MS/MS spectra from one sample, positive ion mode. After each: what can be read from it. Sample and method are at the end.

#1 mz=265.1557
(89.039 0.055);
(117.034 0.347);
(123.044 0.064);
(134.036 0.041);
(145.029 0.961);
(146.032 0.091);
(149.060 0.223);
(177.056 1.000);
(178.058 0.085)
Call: Feruloylputrescine, C14H20N2O3, [M+H]+, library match (level 2). SMILES COc1cc(C=CC(=O)NCCCCN)ccc1O. tR 228 s.
Annotated peaks: 89.039 C7H5+; 117.034 C8H5O+; 145.029 C9H5O2+; 149.060 C9H9O2+ (*C=Cc1ccc(O)c(OC)c1); 177.056 C10H9O3+ feruloyl acylium

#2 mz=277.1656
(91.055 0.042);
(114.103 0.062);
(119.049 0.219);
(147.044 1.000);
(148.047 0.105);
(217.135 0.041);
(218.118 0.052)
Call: Level 2: Coumaroyl agmatine | C14H20N4O2 | [M+H]+ | NC(N)=NCCCCNC(=O)C=Cc1ccc(O)cc1. (Phenylpropanoids and polyketides / Cinnamic acids and derivatives). tR 245 s.
Annotated peaks: 91.055 C7H7+ benzyl/tropylium; 114.103 C5H12N3+ (*CCCCN=C(N)N); 119.049 C8H7O+ (*C=Cc1ccc(O)cc1); 147.044 C9H7O2+ coumaroyl acylium; 217.135 C13H17N2O+ (CH4N2O lost); 218.118 C13H16NO2+ (*CCCCNC(=O)C=Cc1ccc(O)cc1)

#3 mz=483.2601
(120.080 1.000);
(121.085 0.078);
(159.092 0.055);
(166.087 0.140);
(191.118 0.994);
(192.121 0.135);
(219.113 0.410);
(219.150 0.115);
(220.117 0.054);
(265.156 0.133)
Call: Composition C26H35N4O5+; not identified further. Class: Polypeptides. Confidence 0.98. tR 322 s.
Annotated peaks: 159.092 C10H11N2+; 166.087 C9H12NO2+; 191.118 C11H15N2O+; 219.113 C12H15N2O2+; 219.150 C13H19N2O+; 265.156 C14H21N2O3+

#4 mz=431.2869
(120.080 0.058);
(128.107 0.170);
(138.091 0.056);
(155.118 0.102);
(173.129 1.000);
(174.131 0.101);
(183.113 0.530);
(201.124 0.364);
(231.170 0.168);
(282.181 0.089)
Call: C20H39N4O6+; most likely C20H38N4O6 as [M+H]+. No structure assigned. Confidence 0.98. tR 274 s.
Annotated peaks: 128.107 C7H14NO+; 138.091 C8H12NO+; 155.118 C8H15N2O+; 173.129 C8H17N2O2+; 183.113 C9H15N2O2+; 201.124 C9H17N2O3+; 231.170 C11H23N2O3+; 282.181 C14H24N3O3+

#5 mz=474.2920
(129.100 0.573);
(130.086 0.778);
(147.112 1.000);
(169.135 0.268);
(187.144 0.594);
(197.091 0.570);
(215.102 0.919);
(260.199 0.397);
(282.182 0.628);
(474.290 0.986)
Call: C21H40N5O7+; most likely C21H39N5O7 as [M+H]+. No structure assigned. Class: Carboxylic acids and derivatives. Confidence 0.94. tR 189 s.
Possible structures for C21H39N5O7 [M+H]+ (probability): CC(=O)NC(C)C(=O)NC(C(=O)NC(CC(C)C)C(=O)NC(CCCCN)C(=O)O)C(C)O (in silico): 0.13; not listed: 0.87
Annotated peaks: 130.086 C6H12NO2+; 169.135 C9H17N2O+; 187.144 C9H19N2O2+; 197.091 C9H13N2O3+; 215.102 C9H15N2O4+; 282.182 C14H24N3O3+; 474.290 C21H40N5O7+ precursor

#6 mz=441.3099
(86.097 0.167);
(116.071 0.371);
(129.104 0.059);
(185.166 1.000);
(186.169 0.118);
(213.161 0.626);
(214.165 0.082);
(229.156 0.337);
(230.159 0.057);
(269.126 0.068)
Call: C22H41N4O5+; most likely C22H40N4O5 as [M+H]+. No structure assigned. Confidence 0.98. tR 303 s.
Annotated peaks: 86.097 C5H12N+; 116.071 C5H10NO2+; 185.166 C10H21N2O+; 213.161 C11H21N2O2+; 229.156 C11H21N2O3+

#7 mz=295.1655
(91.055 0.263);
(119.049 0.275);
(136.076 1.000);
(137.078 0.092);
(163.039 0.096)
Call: H-Tyr-Leu-OH, CC(C)CC(NC(=O)C(N)Cc1ccc(O)cc1)C(=O)O or a close isomer (C15H22N2O4, [M+H]+). Class: Carboxylic acids and derivatives. Confidence 0.94. tR 228 s.
Possible structures for C15H22N2O4 [M+H]+ (probability): H-Tyr-Leu-OH, CC(C)CC(NC(=O)C(N)Cc1ccc(O)cc1)C(=O)O: 0.40; H-Tyr-Ile-OH, CCC(C)C(NC(=O)C(N)Cc1ccc(O)cc1)C(=O)O: 0.09; not listed: 0.51
Annotated peaks: 91.055 C7H7+; 119.049 C8H7O+; 136.076 C8H10NO+; 163.039 C9H7O3+

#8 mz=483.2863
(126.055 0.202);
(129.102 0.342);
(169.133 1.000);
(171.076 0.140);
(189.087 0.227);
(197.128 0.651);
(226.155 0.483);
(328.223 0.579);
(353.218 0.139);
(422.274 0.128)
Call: Unassigned. tR 279 s.

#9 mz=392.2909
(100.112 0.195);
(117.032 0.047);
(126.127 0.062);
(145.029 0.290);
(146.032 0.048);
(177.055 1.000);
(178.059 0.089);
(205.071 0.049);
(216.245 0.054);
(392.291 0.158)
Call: C22H38N3O3+; most likely C22H37N3O3 as [M+H]+. No structure assigned. Confidence 0.93. tR 213 s.
Possible structures for C22H37N3O3 [M+H]+ (probability): COc1cc(C=CC(=O)N(CCCCN(C)C)CCCCN(C)C)ccc1O (in silico): 0.21; not listed: 0.79
Annotated peaks: 100.112 C6H14N+; 126.127 C8H16N+; 145.029 C9H5O2+; 177.055 C10H9O3+; 216.245 C12H30N3+; 392.291 C22H38N3O3+ precursor

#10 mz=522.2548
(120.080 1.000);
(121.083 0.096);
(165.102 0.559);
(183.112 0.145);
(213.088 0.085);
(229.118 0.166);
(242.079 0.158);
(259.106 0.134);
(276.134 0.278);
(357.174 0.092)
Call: C24H36N5O8+; most likely C24H35N5O8 as [M+H]+. No structure assigned. Confidence 1.00. tR 249 s.
Possible structures for C24H35N5O8 [M+H]+ (probability): CC(C)C(NC(=O)C(CCC(=O)O)NC(=O)C(CCC(N)=O)NC(=O)C(N)Cc1ccccc1)C(=O)O (in silico): 0.21; not listed: 0.79
Annotated peaks: 165.102 C9H13N2O+; 183.112 C9H15N2O2+; 213.088 C9H13N2O4+; 229.118 C10H17N2O4+; 276.134 C14H18N3O3+

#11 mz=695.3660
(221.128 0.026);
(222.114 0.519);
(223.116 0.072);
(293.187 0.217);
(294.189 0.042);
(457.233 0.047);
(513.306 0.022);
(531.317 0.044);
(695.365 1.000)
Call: C37H51N4O9+; most likely C37H50N4O9 as [M+H]+. No structure assigned. Class: Phenols. Confidence 0.99. tR 286 s.
Possible structures for C37H50N4O9 [M+H]+ (probability): NCCCN(CCCCN(CCCNC(=O)CCc1ccc(O)c(O)c1)C(=O)CCc1ccc(O)c(O)c1)C(=O)CCc1ccc(O)c(O)c1: 0.19; O=C(CCc1ccc(O)c(O)c1)NCCCNCCCCN(CCCNC(=O)CCc1ccc(O)c(O)c1)C(=O)CCc1ccc(O)c(O)c1 (in silico): 0.19; not listed: 0.62
Annotated peaks: 221.128 C12H17N2O2+; 222.114 C12H16NO3+; 293.187 C16H25N2O3+; 695.365 C37H51N4O9+ precursor

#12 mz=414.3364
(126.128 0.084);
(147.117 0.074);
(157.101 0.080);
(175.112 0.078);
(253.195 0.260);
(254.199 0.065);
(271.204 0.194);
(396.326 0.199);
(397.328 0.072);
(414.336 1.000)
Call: [M+H]+ of C27H43NO2. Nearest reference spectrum Solasodine, CC1CCC2(NC1)OC1CC3C4CC=C5CC(O)CCC5(C)C4CCC3(C)C1C2C; the fit is partial, so an isomer is as likely. Class: Steroids and steroid derivatives. tR 333 s.
Annotated peaks: 126.128 C8H16N+; 147.117 C11H15+; 157.101 C12H13+; 175.112 C12H15O+; 253.195 C19H25+; 271.204 C19H27O+; 396.326 C27H42NO+ (H2O lost); 414.336 C27H44NO2+ precursor

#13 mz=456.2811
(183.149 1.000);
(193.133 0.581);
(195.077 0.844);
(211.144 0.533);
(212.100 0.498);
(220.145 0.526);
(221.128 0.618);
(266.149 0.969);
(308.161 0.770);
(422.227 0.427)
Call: C21H38N5O6+; most likely C21H37N5O6 as [M+H]+. No structure assigned. Confidence 0.98. tR 281 s.
Possible structures for C21H37N5O6 [M+H]+ (probability): CC(C)CC(NC(=O)C(CC(C)C)NC(=O)C1CCCN1C(=O)C(N)CC(N)=O)C(=O)O (in silico): 0.06; CCC(C)C(NC(=O)C(CC(C)C)NC(=O)C1CCCN1C(=O)C(N)CC(N)=O)C(=O)O (in silico): 0.04; CCC(C)C(NC(=O)C1CCCN1C(=O)C(N)CC(N)=O)C(=O)NC(CC(C)C)C(=O)O (in silico): 0.03; not listed: 0.87
Annotated peaks: 183.149 C10H19N2O+; 193.133 C11H17N2O+; 195.077 C9H11N2O3+; 211.144 C11H19N2O2+; 220.145 C12H18N3O+; 221.128 C12H17N2O2+; 266.149 C13H20N3O3+; 308.161 C15H22N3O4+

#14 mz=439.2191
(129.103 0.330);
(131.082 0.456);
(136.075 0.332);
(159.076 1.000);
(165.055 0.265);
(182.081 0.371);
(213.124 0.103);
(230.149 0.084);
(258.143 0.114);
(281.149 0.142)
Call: C20H31N4O7+; most likely C20H30N4O7 as [M+H]+. No structure assigned. Class: Polypeptides. Confidence 0.96. tR 213 s.
Possible structures for C20H30N4O7 [M+H]+ (probability): CC(C)C(NC(=O)CNC(=O)C(N)C(C)O)C(=O)NC(Cc1ccc(O)cc1)C(=O)O (in silico): 0.18; not listed: 0.82
Annotated peaks: 131.082 C5H11N2O2+; 136.075 C8H10NO+; 159.076 C6H11N2O3+; 165.055 C9H9O3+; 182.081 C9H12NO3+; 213.124 C10H17N2O3+; 230.149 C10H20N3O3+; 258.143 C11H20N3O4+; 281.149 C14H21N2O4+

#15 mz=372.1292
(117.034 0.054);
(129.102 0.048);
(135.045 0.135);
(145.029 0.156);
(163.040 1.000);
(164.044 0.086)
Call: C16H22NO9+; most likely C16H18O9 as [M+NH4]+. No structure assigned. Class: Cinnamic acids and derivatives. Confidence 0.97. tR 239 s.
Annotated peaks: 117.034 C8H5O+; 135.045 C8H7O2+; 145.029 C9H5O2+; 163.040 C9H7O3+

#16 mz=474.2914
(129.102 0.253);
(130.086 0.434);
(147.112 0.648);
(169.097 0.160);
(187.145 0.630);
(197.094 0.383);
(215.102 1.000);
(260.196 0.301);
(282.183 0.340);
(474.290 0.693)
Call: C21H40N5O7+; most likely C21H39N5O7 as [M+H]+. No structure assigned. Class: Carboxylic acids and derivatives. Confidence 0.96. tR 211 s.
Possible structures for C21H39N5O7 [M+H]+ (probability): CC(=O)NC(C)C(=O)NC(C(=O)NC(CC(C)C)C(=O)NC(CCCCN)C(=O)O)C(C)O (in silico): 0.13; not listed: 0.87
Annotated peaks: 130.086 C6H12NO2+; 147.112 C6H15N2O2+; 169.097 C8H13N2O2+; 187.145 C9H19N2O2+; 197.094 C9H13N2O3+; 215.102 C9H15N2O4+; 260.196 C12H26N3O3+; 474.290 C21H40N5O7+ precursor

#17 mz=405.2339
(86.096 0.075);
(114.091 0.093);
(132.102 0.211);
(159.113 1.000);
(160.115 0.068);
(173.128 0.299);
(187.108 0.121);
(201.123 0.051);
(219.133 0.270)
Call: C17H33N4O7+; most likely C17H32N4O7 as [M+H]+. No structure assigned. Class: Polypeptides. Confidence 0.99. tR 249 s.
Possible structures for C17H32N4O7 [M+H]+ (probability): CC(C)CC(NC(=O)C(CO)NC(=O)C(NC(=O)C(N)CO)C(C)C)C(=O)O (in silico): 0.16; CCC(C)C(NC(=O)C(CO)NC(=O)C(NC(=O)C(N)CO)C(C)C)C(=O)O (in silico): 0.06; not listed: 0.78
Annotated peaks: 86.096 C5H12N+; 114.091 C6H12NO+; 132.102 C6H14NO2+; 159.113 C7H15N2O2+; 173.128 C8H17N2O2+; 187.108 C8H15N2O3+; 201.123 C9H17N2O3+; 219.133 C9H19N2O4+

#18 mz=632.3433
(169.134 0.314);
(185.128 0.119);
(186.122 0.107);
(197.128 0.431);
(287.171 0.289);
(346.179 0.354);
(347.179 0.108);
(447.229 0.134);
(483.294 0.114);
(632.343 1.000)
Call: C27H50N7O8S+; most likely C27H49N7O8S as [M+H]+. No structure assigned. Confidence 0.93. tR 221 s.
Annotated peaks: 169.134 C9H17N2O+; 185.128 C9H17N2O2+; 197.128 C10H17N2O2+; 287.171 C12H23N4O4+; 632.343 C27H50N7O8S+ precursor

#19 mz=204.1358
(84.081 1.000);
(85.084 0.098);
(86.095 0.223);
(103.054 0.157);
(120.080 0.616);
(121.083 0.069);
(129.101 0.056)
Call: C8H18N3O3+; most likely C8H17N3O3 as [M+H]+. No structure assigned. Class: Carboxylic acids and derivatives. Confidence 0.91. tR 250 s.
Possible structures for C8H17N3O3 [M+H]+ (probability): GK dipeptide, NCCCCC(NC(=O)CN)C(=O)O: 0.30; lysylglycine, NCCCCC(N)C(=O)NCC(=O)O: 0.04; not listed: 0.66
Annotated peaks: 84.081 C5H10N+; 86.095 C5H12N+

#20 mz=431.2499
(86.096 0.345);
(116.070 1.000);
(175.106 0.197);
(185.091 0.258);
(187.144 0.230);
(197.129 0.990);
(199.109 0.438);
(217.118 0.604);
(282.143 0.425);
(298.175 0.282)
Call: C19H35N4O7+; most likely C19H34N4O7 as [M+H]+. No structure assigned. Confidence 0.98. tR 229 s.
Possible structures for C19H34N4O7 [M+H]+ (probability): CC(C)CC(N)C(=O)NC(C(=O)NC(C(=O)N1CCCC1C(=O)O)C(C)O)C(C)O (in silico): 0.07; CCC(C)C(N)C(=O)NC(C(=O)NC(C(=O)N1CCCC1C(=O)O)C(C)O)C(C)O (in silico): 0.04; not listed: 0.89
Annotated peaks: 86.096 C5H12N+; 116.070 C5H10NO2+; 185.091 C8H13N2O3+; 187.144 C9H19N2O2+; 197.129 C10H17N2O2+; 199.109 C9H15N2O3+; 217.118 C9H17N2O4+; 282.143 C13H20N3O4+; 298.175 C14H24N3O4+

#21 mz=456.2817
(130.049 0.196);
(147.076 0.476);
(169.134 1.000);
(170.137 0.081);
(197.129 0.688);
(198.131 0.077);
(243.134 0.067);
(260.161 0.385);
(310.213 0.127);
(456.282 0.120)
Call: C21H38N5O6+; most likely C21H37N5O6 as [M+H]+. No structure assigned. Class: Polypeptides. Confidence 1.00. tR 222 s.
Possible structures for C21H37N5O6 [M+H]+ (probability): CC(C)CC(NC(=O)C(NC(=O)C1CCCN1)C(C)C)C(=O)NC(CCC(N)=O)C(=O)O (in silico): 0.14; CCC(C)C(NC(=O)C(NC(=O)C1CCCN1)C(C)C)C(=O)NC(CCC(N)=O)C(=O)O (in silico): 0.07; not listed: 0.79
Annotated peaks: 130.049 C5H8NO3+; 147.076 C5H11N2O3+; 169.134 C9H17N2O+; 197.129 C10H17N2O2+; 243.134 C11H19N2O4+; 260.161 C11H22N3O4+; 310.213 C16H28N3O3+; 456.282 C21H38N5O6+ precursor

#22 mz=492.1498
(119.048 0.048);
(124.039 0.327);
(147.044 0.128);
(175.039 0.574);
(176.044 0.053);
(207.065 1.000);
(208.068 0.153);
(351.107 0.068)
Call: C23H26NO11+; most likely C23H25NO11 as [M+H]+. No structure assigned. Confidence 0.96. tR 266 s.
Possible structures for C23H25NO11 [M+H]+ (probability): COc1cc(C=CC(=O)OCC2OC(OC(=O)c3cccnc3)C(O)C(O)C2O)cc(OC)c1O (in silico): 0.21; not listed: 0.79
Annotated peaks: 119.048 C8H7O+; 124.039 C6H6NO2+; 147.044 C9H7O2+; 175.039 C10H7O3+; 207.065 C11H11O4+; 351.107 C17H19O8+

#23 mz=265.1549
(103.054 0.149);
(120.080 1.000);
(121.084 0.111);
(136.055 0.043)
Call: C14H21N2O3+; most likely C14H20N2O3 as [M+H]+. No structure assigned. Confidence 0.98. tR 198 s.
Annotated peaks: 103.054 C8H7+

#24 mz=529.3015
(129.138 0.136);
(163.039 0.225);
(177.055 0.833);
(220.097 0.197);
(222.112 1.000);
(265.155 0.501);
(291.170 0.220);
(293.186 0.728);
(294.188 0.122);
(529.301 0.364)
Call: Composition C28H41N4O6+; not identified further. Confidence 0.99. tR 230 s.
Annotated peaks: 129.138 C7H17N2+; 163.039 C9H7O3+; 177.055 C10H9O3+; 220.097 C12H14NO3+; 222.112 C12H16NO3+; 265.155 C14H21N2O3+; 291.170 C16H23N2O3+; 293.186 C16H25N2O3+; 529.301 C28H41N4O6+ precursor

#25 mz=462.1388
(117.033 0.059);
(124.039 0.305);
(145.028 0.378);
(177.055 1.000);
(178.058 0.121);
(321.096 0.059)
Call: C22H24NO10+; most likely C22H23NO10 as [M+H]+. No structure assigned. Confidence 0.95. tR 263 s.
Possible structures for C22H23NO10 [M+H]+ (probability): COc1cc(C=CC(=O)OCC2OC(OC(=O)c3cccnc3)C(O)C(O)C2O)ccc1O (in silico): 0.10; COc1cc(C=CC(=O)OCC2OC([n+]3cccc(C(=O)[O-])c3)C(O)C(O)C2O)ccc1O (in silico): 0.06; not listed: 0.84
Annotated peaks: 117.033 C8H5O+; 124.039 C6H6NO2+; 145.028 C9H5O2+; 177.055 C10H9O3+; 321.096 C16H17O7+

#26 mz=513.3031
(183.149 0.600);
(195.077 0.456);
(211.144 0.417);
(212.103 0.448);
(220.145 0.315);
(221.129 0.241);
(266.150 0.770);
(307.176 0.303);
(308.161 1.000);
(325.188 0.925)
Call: C23H41N6O7+; most likely C23H40N6O7 as [M+H]+. No structure assigned. Class: Polypeptides. Confidence 0.98. tR 272 s.
Annotated peaks: 183.149 C10H19N2O+; 195.077 C9H11N2O3+; 211.144 C11H19N2O2+; 212.103 C9H14N3O3+; 220.145 C12H18N3O+; 221.129 C12H17N2O2+; 266.150 C13H20N3O3+; 308.161 C15H22N3O4+; 325.188 C15H25N4O4+

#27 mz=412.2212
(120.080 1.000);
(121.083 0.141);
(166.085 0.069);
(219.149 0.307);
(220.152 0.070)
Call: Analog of Valylphenylalanine (CC(C)C(N)C(=O)NC(Cc1ccccc1)C(=O)O); mass difference +147.0684, +C9H9NO. That gives C23H29N3O4 ([M+H]+). Suggests a phenylalanine residue added. The formula is firmer than the structure. tR 315 s.
Annotated peaks: 166.085 C9H12NO2+; 219.149 C13H19N2O+

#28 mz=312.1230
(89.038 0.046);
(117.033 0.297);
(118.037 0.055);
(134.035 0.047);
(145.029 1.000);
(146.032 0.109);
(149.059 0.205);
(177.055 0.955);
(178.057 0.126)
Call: Composition C18H18NO4+; not identified further. Confidence 1.00. tR 299 s.
Annotated peaks: 89.038 C7H5+; 117.033 C8H5O+; 145.029 C9H5O2+; 149.059 C9H9O2+; 177.055 C10H9O3+

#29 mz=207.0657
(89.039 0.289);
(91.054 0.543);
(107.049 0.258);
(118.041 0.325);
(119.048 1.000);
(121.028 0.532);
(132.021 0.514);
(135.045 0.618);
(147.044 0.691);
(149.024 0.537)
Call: Composition C11H11O4+; not identified further. Class: Cinnamic acids and derivatives. Confidence 1.00. tR 297 s.
Annotated peaks: 89.039 C7H5+; 91.054 C7H7+; 107.049 C7H7O+; 119.048 C8H7O+ (C3H4O3 lost); 121.028 C7H5O2+ (C4H6O2 lost); 135.045 C8H7O2+ (C3H4O2 lost); 147.044 C9H7O2+ (C2H4O2 lost); 149.024 C8H5O3+ (C3H6O lost)

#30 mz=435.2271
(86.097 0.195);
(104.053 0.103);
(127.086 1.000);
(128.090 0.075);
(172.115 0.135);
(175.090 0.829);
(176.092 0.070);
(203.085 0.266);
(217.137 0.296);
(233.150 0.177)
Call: C18H35N4O6S+; most likely C18H34N4O6S as [M+H]+. No structure assigned. Class: Polypeptides. Confidence 0.95. tR 229 s.
Possible structures for C18H34N4O6S [M+H]+ (probability): CSCCC(NC(=O)C(C)N)C(=O)NC(CC(C)C)C(=O)NC(C(=O)O)C(C)O (in silico): 0.09; CCC(C)C(NC(=O)C(CCSC)NC(=O)C(C)N)C(=O)NC(C(=O)O)C(C)O (in silico): 0.04; not listed: 0.87
Annotated peaks: 86.097 C5H12N+; 104.053 C4H10NS+; 127.086 C6H11N2O+; 172.115 C9H18NS+; 175.090 C7H15N2OS+; 217.137 C10H21N2OS+; 233.150 C10H21N2O4+

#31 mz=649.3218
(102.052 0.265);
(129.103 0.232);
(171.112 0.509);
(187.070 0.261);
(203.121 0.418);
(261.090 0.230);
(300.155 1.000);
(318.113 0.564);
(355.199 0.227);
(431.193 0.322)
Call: C27H49N6O10S+; most likely C27H48N6O10S as [M+H]+. No structure assigned. Class: Carboxylic acids and derivatives. Confidence 0.96. tR 265 s.
Annotated peaks: 171.112 C8H15N2O2+; 187.070 C7H11N2O4+; 203.121 C9H19N2OS+

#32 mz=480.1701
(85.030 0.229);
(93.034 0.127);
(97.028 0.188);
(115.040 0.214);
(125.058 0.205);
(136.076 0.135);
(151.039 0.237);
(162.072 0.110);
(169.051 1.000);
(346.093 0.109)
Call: C19H30NO13+; most likely C19H26O13 as [M+NH4]+. No structure assigned. Confidence 0.96. tR 200 s.
Annotated peaks: 85.030 C4H5O2+; 93.034 C6H5O+; 97.028 C5H5O2+; 115.040 C5H7O3+; 151.039 C8H7O3+; 169.051 C8H9O4+; 346.093 C17H16NO7+

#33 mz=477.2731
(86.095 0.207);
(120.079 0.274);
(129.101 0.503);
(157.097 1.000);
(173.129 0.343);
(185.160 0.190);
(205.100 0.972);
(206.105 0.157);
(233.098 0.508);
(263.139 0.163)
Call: C21H41N4O6S+; most likely C21H40N4O6S as [M+H]+. No structure assigned. Class: Carboxylic acids and derivatives. Confidence 0.93. tR 306 s.
Annotated peaks: 157.097 C7H13N2O2+; 173.129 C8H17N2O2+

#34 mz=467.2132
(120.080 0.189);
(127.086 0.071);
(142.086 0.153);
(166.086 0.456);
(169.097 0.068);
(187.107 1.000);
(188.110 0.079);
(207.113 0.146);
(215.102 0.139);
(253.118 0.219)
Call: Composition C21H31N4O8+; not identified further. Class: Polypeptides. Confidence 1.00. tR 269 s.
Annotated peaks: 127.086 C6H11N2O+; 142.086 C7H12NO2+; 166.086 C9H12NO2+; 169.097 C8H13N2O2+; 187.107 C8H15N2O3+; 207.113 C11H15N2O2+; 215.102 C9H15N2O4+; 253.118 C12H17N2O4+

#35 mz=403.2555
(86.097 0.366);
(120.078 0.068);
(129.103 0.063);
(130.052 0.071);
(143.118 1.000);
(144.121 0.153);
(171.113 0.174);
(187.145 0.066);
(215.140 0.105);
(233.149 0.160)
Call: C18H35N4O6+; most likely C18H34N4O6 as [M+H]+. No structure assigned. Confidence 0.96. tR 261 s.
Annotated peaks: 86.097 C5H12N+; 143.118 C7H15N2O+; 171.113 C8H15N2O2+; 187.145 C9H19N2O2+; 215.140 C10H19N2O3+; 233.149 C10H21N2O4+

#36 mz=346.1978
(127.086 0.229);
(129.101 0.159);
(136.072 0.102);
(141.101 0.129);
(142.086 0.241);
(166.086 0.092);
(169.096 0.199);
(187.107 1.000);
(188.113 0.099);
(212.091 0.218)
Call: C15H28N3O6+; most likely C15H27N3O6 as [M+H]+. No structure assigned. Confidence 0.92. tR 241 s.
Annotated peaks: 127.086 C6H11N2O+; 136.072 C3H10N3O3+; 142.086 C7H12NO2+; 166.086 C9H12NO2+; 169.096 C8H13N2O2+; 187.107 C8H15N2O3+; 212.091 C10H14NO4+

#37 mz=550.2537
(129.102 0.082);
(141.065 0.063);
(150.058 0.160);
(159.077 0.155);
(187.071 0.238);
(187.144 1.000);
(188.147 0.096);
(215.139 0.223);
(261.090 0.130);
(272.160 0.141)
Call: C22H40N5O9S+; most likely C22H39N5O9S as [M+H]+. No structure assigned. Confidence 0.99. tR 258 s.
Annotated peaks: 141.065 C6H9N2O2+; 150.058 C5H12NO2S+; 159.077 C6H11N2O3+; 187.071 C7H11N2O4+; 187.144 C9H19N2O2+; 215.139 C10H19N2O3+; 272.160 C12H22N3O4+

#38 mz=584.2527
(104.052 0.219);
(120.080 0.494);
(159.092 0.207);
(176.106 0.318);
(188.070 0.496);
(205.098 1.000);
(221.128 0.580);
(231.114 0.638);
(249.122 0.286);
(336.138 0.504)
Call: C29H38N5O6S+; most likely C29H37N5O6S as [M+H]+. No structure assigned. Class: Polypeptides. Confidence 0.98. tR 328 s.
Possible structures for C29H37N5O6S [M+H]+ (probability): CSCCC(NC(=O)C(NC(=O)C(N)Cc1ccccc1)C(C)O)C(=O)NC(Cc1c[nH]c2ccccc12)C(=O)O (in silico): 0.20; not listed: 0.80
Annotated peaks: 104.052 C4H10NS+; 159.092 C10H11N2+; 205.098 C11H13N2O2+; 221.128 C12H17N2O2+; 231.114 C13H15N2O2+; 336.138 C16H22N3O3S+

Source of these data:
Organism or sample type: Solanum tuberosum
Acquired on: maXis Impact
Study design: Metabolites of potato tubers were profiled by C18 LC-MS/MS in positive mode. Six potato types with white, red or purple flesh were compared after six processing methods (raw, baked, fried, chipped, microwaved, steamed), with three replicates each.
Material: potato tuber
Treatment: Baked
Method: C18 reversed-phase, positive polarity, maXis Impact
Strain: Atlantic
Flesh color: White
Title: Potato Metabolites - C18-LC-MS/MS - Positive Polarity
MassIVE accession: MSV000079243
